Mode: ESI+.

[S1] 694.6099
123.117   28 <C9H15+>
135.080   40 <C9H11O+>
149.132   32 <C11H17+>
153.091   100 <C9H13O2+>
191.106   27 <C12H15O2+>
191.179   31 <C14H23+>
205.122   34 <C13H17O2+>
219.137   41 <C14H19O2+>
265.252   32 <C18H33O+>
457.367   36 <C30H49O3+>
Call: C46H80NO3+; most likely C46H76O3 as [M+NH4]+. No structure assigned. Likely class: Prenol lipids. RT 70.1 min.
Ranked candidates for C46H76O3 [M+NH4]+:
CCCCCCCCCCCCCCCCCC(=O)Oc1cc2c(c(C)c1C)OC(C)(CCC=C(C)CCC=C(C)CCC=C(C)C)CC2 (in silico): 11%
something else: 89%

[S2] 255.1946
95.085   38 <C7H11+ loss of C8H16O3>
107.085   35 <C8H11+ loss of C7H16O3>
109.101   63 <C8H13+ loss of C7H14O3>
121.101   36 <C9H13+ loss of C6H14O3>
161.132   33 <C12H17+ loss of C3H10O3>
177.163   42 <C13H21+ loss of C2H6O3>
179.143   38 <C12H19O+ loss of C3H8O2>
191.179   61 <C14H23+ loss of CH2O2 + H2O>
219.174   51 <C15H23O+ loss of 2 H2O>
237.184   100 <C15H25O2+ loss of H2O>
Call: Ion formula C15H27O3+; adduct and structure open. RT 7.1 min.

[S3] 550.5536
284.295   100 <C18H38NO+>
Call: Ion formula C36H72NO2+; adduct and structure open. RT 66.1 min.

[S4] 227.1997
95.086   12 <C7H11+ loss of C7H16O2>
97.101   7 <C7H13+ loss of C7H14O2>
100.112   6
109.101   11 <C8H13+ loss of C6H14O2>
121.101   9 <C9H13+ loss of C5H14O2>
128.953   8
135.116   6
186.911   7
191.179   8 <C14H23+ loss of 2 H2O>
227.200   100 <C14H27O2+ precursor>
Call: C14H27O2+; most likely C14H26O2 as [M+H]+. No structure assigned. RT 15.6 min.

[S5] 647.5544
91.054   10 <C7H7+>
93.070   9 <C7H9+>
95.085   18 <C7H11+>
105.070   8 <C8H9+>
109.101   9 <C8H13+>
119.085   8 <C9H11+>
131.085   7 <C10H11+>
310.310   9
341.304   24 <C21H41O3+>
647.557   100 <C39H76NaO5+ precursor>
Call: Ion formula C39H76NaO5+; adduct and structure open. RT 65.1 min.

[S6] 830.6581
95.085   9 <C7H11+>
97.101   5 <C7H13+>
109.101   7 <C8H13+>
123.116   5 <C9H15+>
135.116   4
184.073   66 <C5H15NO4P+>
265.252   8 <C18H33O+>
488.222   3
490.237   16
689.643   100 <C45H85O4+ loss of C2H8NO4P>
Call: Ion formula C47H93NO8P+; adduct and structure open. Likely class: Glycerophospholipids. RT 65.2 min.

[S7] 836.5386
95.085   16 <C7H11+>
131.085   14 <C10H11+>
133.101   13 <C10H13+>
146.982   52
184.073   79 <C5H15NO4P+>
207.998   19
341.304   29 <C21H41O3+>
651.534   100
690.649   15
836.550   16 <C46H79NO10P+ precursor>
Call: C46H79NO10P+; most likely C46H78NO10P as [M+H]+. No structure assigned. Likely class: Glycerophospholipids. RT 64.9 min.

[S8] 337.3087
95.085   22 <C7H11+>
97.101   18 <C7H13+>
107.085   5 <C8H11+>
109.101   17 <C8H13+>
111.117   8 <C8H15+>
121.101   9 <C9H13+>
123.117   9 <C9H15+>
133.101   6 <C10H13+>
135.117   6 <C10H15+>
337.309   100 <C22H41O2+ precursor>
Call: Ion formula C22H41O2+; adduct and structure open. RT 37.4 min.

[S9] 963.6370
341.285   13
464.345   18
482.346   100 <C27H48NO6+>
876.309   3
945.477   3
946.695   3
Call: Ion formula C46H97N2O14P2+; adduct and structure open. This ion alone may not settle the call. RT 23.4 min.

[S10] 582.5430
95.085   8 <C7H11+>
97.101   6 <C7H13+>
109.101   8 <C8H13+>
121.101   3
123.117   4 <C9H15+>
281.247   100 <C18H33O2+>
309.278   71 <C20H37O2+>
337.309   86 <C22H41O2+>
Call: C36H72NO4+; most likely C36H68O4 as [M+NH4]+. No structure assigned. RT 65.9 min.

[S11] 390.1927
154.122   11 <C9H16NO+>
171.149   14 <C9H19N2O+>
220.052   29 <C12H11ClNO+ loss of C9H18N2O>
222.068   6 <C12H13ClNO+ loss of C9H16N2O>
247.063   13 <C13H12ClN2O+ loss of C8H17NO>
253.191   7 <C14H25N2O2+ loss of C7H4ClN>
331.979   7
372.183   11 <C21H27ClN3O+ loss of H2O>
373.167   71 <C21H26ClN2O2+ loss of NH3>
390.192   100 <C21H29ClN3O2+ precursor>
Call: C21H29ClN3O2+; most likely C21H28ClN3O2 as [M+H]+. No structure assigned. RT 5.9 min.

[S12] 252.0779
125.015   36 <C7H6Cl+ loss of C6H9NO2>
168.039   14
169.042   19 <C9H10ClO+ loss of C4H5NO>
179.062   41 <C11H12Cl+ loss of C2H3NO2>
206.073   16 <C12H13ClN+ loss of CH2O2>
207.057   100 <C12H12ClO+ loss of CH3NO>
209.073   14 <C12H14ClO+ loss of HNCO>
224.083   18 <C12H15ClNO+ loss of CO>
235.169   16
252.079   20 <C13H15ClNO2+ precursor>
Call: C13H15ClNO2+; most likely C13H14ClNO2 as [M+H]+. No structure assigned. RT 5.7 min.
Ranked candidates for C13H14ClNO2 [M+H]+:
N-[(1S)-1-(2-chlorophenyl)-2-oxocyclohexyl]formamide, O=CNC1(c2ccccc2Cl)CCCCC1=O (in silico): 20%
something else: 80%

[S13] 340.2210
128.953   1
169.096   1 <C8H13N2O2+ loss of C9H17NO2>
194.115   3
216.097   2 <C8H14N3O4+ loss of C9H16>
240.133   3 <C11H18N3O3+ loss of C6H12O>
316.225   2
322.211   12 <C17H28N3O3+ loss of H2O>
338.206   18
340.221   100 <C17H30N3O4+ precursor>
Call: Best formula C17H29N3O4 as [M+H]+; not identified further. RT 10.5 min.

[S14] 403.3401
95.085   9 <C7H11+>
101.060   20 <C5H9O2+>
109.101   6 <C8H13+>
119.070   7 <C5H11O3+>
206.073   13
208.069   8
320.216   18
385.331   100 <C23H45O4+ loss of H2O>
386.230   9
386.267   19
Call: Ion formula C23H47O5+; adduct and structure open. This ion alone may not settle the call. RT 28.3 min.

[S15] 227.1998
95.086   41 <C7H11+ loss of C7H16O2>
107.085   17 <C8H11+ loss of C6H16O2>
109.101   53 <C8H13+ loss of C6H14O2>
121.101   34 <C9H13+ loss of C5H14O2>
123.117   34 <C9H15+ loss of C5H12O2>
135.117   37
149.132   46 <C11H17+ loss of C3H10O2>
151.148   92 <C11H19+ loss of C3H8O2>
191.179   100 <C14H23+ loss of 2 H2O>
227.200   54 <C14H27O2+ precursor>
Call: Ion formula C14H27O2+; adduct and structure open. RT 8.3 min.

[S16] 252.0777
125.015   27 <C7H6Cl+ loss of C6H9NO2>
152.026   5 <C8H7ClN+ loss of C5H8O2>
163.030   4 <C10H8Cl+ loss of C3H7NO2>
177.046   16 <C11H10Cl+ loss of C2H5NO2>
179.062   32 <C11H12Cl+ loss of C2H3NO2>
189.047   4 <C12H10Cl+ loss of CH5NO2>
207.057   76 <C12H12ClO+ loss of CH3NO>
234.185   9
235.169   4
252.078   100 <C13H15ClNO2+ precursor>
Call: Ion formula C13H15ClNO2+; adduct and structure open. RT 7.0 min.

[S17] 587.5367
91.054   29 <C7H7+>
93.070   40 <C7H9+>
95.085   100 <C7H11+>
97.065   27 <C6H9O+>
107.085   36 <C8H11+>
109.101   63 <C8H13+>
119.085   30 <C9H11+>
121.101   51 <C9H13+>
133.101   43 <C10H13+>
135.117   47 <C10H15+>
Call: Tentative composition C39H71O3+. RT 57.4 min.

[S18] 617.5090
95.085   11 <C7H11+>
166.023   23
184.033   28
208.069   11
249.096   15
267.107   11
313.273   34 <C19H37O3+>
339.289   39 <C21H39O3+>
361.269   9
617.508   100 <C37H70NaO5+ precursor>
Call: C37H70NaO5+; most likely C37H70O5 as [M+Na]+. No structure assigned. RT 61.1 min.

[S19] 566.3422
95.085   14 <C7H11+>
97.101   8 <C7H13+>
109.101   9 <C8H13+>
110.060   7 <C6H8NO+>
159.065   12 <C7H11O4+>
184.073   14 <C5H15NO4P+>
267.267   7 <C18H35O+>
310.310   7 <C20H40NO+>
341.304   10 <C21H41O3+>
425.326   100 <C25H45O5+ loss of C2H8NO4P>
Call: Ion formula C27H53NO9P+; adduct and structure open. RT 23.1 min.

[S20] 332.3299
91.054   18 <C7H7+>
240.268   29 <C16H34N+ loss of C7H8>
332.331   100 <C23H42N+ precursor>
Call: [M]+ of C23H42N: Benzyl-dimethyl-tetradecylammonium, CCCCCCCCCCCCCC[N+](C)(C)Cc1ccccc1, or an isomer much like it. RT 15.4 min.
Ranked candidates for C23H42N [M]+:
Benzyl-dimethyl-tetradecylammonium, CCCCCCCCCCCCCC[N+](C)(C)Cc1ccccc1: 97%
something else: 3%

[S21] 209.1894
95.085   7 <C7H11+ loss of C7H14O>
97.101   5 <C7H13+ loss of C7H12O>
107.085   4 <C8H11+ loss of C6H14O>
109.101   7 <C8H13+ loss of C6H12O>
111.117   5 <C8H15+ loss of C6H10O>
121.101   7 <C9H13+ loss of C5H12O>
135.116   11 <C10H15+ loss of C4H10O>
149.132   5 <C11H17+ loss of C3H8O>
191.179   28 <C14H23+ loss of H2O>
209.189   100 <C14H25O+ precursor>
Call: Ion formula C14H25O+; adduct and structure open. RT 15.9 min.

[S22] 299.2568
95.085   100 <C7H11+>
97.101   26 <C7H13+>
109.101   62 <C8H13+ loss of C10H22O3>
111.117   30 <C8H15+ loss of C10H20O3>
123.116   42 <C9H15+ loss of C9H20O3>
137.132   23 <C10H17+ loss of C8H18O3>
193.194   10 <C14H25+ loss of C4H10O3>
211.205   77 <C14H27O+ loss of C4H8O2>
229.216   74 <C14H29O2+ loss of C4H6O>
299.257   55 <C18H35O3+ precursor>
Call: Ion formula C18H35O3+; adduct and structure open. RT 24.4 min.

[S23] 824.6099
183.964   23 <C2H3NO7P+>
264.273   4
644.806   3
683.594   100 <C45H79O4+ loss of C2H8NO4P>
754.566   4
806.851   4
Call: Lipid: PE 42:4 (C47H86NO8P, [M+H]+). Sum composition; the individual chains are not resolved. RT 59.8 min.

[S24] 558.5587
264.268   89 <C18H34N+>
292.299   100 <C20H38N+>
558.560   29 <C38H72NO+ precursor>
Call: Ion formula C38H72NO+; adduct and structure open. RT 61.4 min.

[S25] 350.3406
95.085   5 <C7H11+>
109.101   4 <C8H13+>
135.116   4 <C10H15+>
247.242   6 <C18H31+ loss of C5H13NO>
265.252   18 <C18H33O+ loss of C5H11N>
282.279   8 <C18H36NO+ loss of C5H8>
294.279   48 <C19H36NO+ loss of C4H8>
315.304   8 <C23H39+ loss of H2O + NH3>
333.315   9 <C23H41O+ loss of NH3>
350.341   100 <C23H44NO+ precursor>
Call: C23H44NO+; most likely C23H43NO as [M+H]+. No structure assigned. RT 31.9 min.

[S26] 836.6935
95.085   4
252.268   20 <C17H34N+>
264.268   100 <C18H34N+>
280.299   4 <C19H38N+>
282.279   9 <C18H36NO+>
292.299   19 <C20H38N+>
Call: HexCer 18:1;O2/26:2, C50H93NO8, [M+H]+; hexosylceramide by its class-specific fragments. RT 62.6 min.

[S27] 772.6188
109.101   12 <C8H13+>
120.966   17
184.073   73 <C5H15NO4P+>
339.291   18 <C24H37N+•>
367.321   16 <C23H43O3+>
381.335   29 <C24H45O3+>
383.352   100 <C24H47O3+>
390.275   12 <C20H41NO4P+>
395.352   21 <C25H47O3+>
674.520   34
Call: Level 3: PC O-36:2 | C44H86NO7P | [M+H]+. RT 63.6 min.

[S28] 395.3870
95.085   45 <C7H11+>
97.101   51 <C7H13+>
109.101   100 <C8H13+>
111.117   61 <C8H15+>
123.117   71 <C9H15+>
125.132   23 <C9H17+>
137.132   45 <C10H17+>
149.132   22 <C11H17+>
151.148   54 <C11H19+>
191.179   25 <C14H23+>
Call: C26H51O2+; most likely C26H50O2 as [M+H]+. No structure assigned. RT 30.0 min.

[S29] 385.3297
95.086   23 <C7H11+>
97.101   12 <C7H13+>
101.060   28 <C5H9O2+>
109.101   17 <C8H13+>
111.117   6 <C8H15+>
123.117   9 <C9H15+>
137.132   4 <C10H17+>
267.268   5 <C18H35O+ loss of C5H10O3>
285.278   4 <C18H37O2+ loss of C5H8O2>
385.331   100 <C23H45O4+ precursor>
Call: Ion formula C23H45O4+; adduct and structure open. RT 28.3 min.

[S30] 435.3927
98.984   15
109.101   6 <C8H13+>
154.122   100 <C9H16NO+>
171.149   63 <C9H19N2O+>
Call: Ion formula C27H51N2O2+; adduct and structure open. RT 25.4 min.

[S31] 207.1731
95.085   11 <C7H11+ loss of C7H12O>
107.085   6 <C8H11+ loss of C6H12O>
109.101   12 <C8H13+ loss of C6H10O>
119.085   5 <C9H11+ loss of C5H12O>
121.101   6 <C9H13+ loss of C5H10O>
123.117   6 <C9H15+ loss of C5H8O>
133.101   8 <C10H13+ loss of C4H10O>
147.117   6 <C11H15+ loss of C3H8O>
189.163   27 <C14H21+ loss of H2O>
207.174   100 <C14H23O+ precursor>
Call: C14H23O+; most likely C14H22O as [M+H]+. No structure assigned. RT 20.9 min.

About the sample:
Species: Mus musculus
Acquired on: LTQ Orbitrap Velos
Study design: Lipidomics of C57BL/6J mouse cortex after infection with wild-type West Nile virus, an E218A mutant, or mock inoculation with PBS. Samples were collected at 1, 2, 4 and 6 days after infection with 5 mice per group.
Sample: extract: MPLEx chloroform/methanol, lipid phase; time: 4 days; material: brain cortex; strain: C57BL/6J; method: LC-MS/MS lipidomics, positive mode, C18 150 mm; treatment: wild-type West Nile virus
Data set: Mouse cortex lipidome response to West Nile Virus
